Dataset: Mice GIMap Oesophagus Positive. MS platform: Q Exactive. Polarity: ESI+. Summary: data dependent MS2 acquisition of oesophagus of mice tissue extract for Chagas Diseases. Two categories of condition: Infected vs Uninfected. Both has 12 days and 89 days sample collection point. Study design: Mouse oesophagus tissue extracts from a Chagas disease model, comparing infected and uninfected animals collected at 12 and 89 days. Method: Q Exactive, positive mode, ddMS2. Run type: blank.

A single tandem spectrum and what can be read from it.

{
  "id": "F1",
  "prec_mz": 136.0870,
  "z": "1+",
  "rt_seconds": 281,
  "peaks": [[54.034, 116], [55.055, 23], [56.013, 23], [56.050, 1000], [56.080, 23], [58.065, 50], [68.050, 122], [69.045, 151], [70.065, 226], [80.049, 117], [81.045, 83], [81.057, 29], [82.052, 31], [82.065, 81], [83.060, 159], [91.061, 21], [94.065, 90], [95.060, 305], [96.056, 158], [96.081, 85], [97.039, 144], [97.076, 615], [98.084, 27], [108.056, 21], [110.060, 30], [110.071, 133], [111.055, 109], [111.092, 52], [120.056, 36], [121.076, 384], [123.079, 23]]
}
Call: Ion formula C7H10N3+; adduct and structure open. Confidence 0.99.
Peak assignments: m/z 110.071 C5H8N3+ (loss of C2H2) | m/z 97.076 C5H9N2+ (loss of C2HN) | m/z 96.081 C6H10N+ (loss of CN2) | m/z 96.056 C4H6N3+ (loss of C3H4) | m/z 95.060 C5H7N2+ (loss of C2H3N) | m/z 94.065 C6H8N+ (loss of CH2N2) | m/z 83.060 C4H7N2+ (loss of C3H3N) | m/z 82.065 C5H8N+ (loss of C2H2N2) | m/z 81.045 C4H5N2+ (loss of C3H5N) | m/z 80.049 C5H6N+ (loss of C2H4N2) | m/z 70.065 C4H8N+ (loss of C3H2N2) | m/z 69.045 C3H5N2+ (loss of C4H5N) | m/z 68.050 C4H6N+ (loss of C3H4N2) | m/z 58.065 C3H8N+ (loss of C4H2N2) | m/z 56.050 C3H6N+ (loss of C4H4N2) | m/z 54.034 C3H4N+ (loss of C4H6N2)
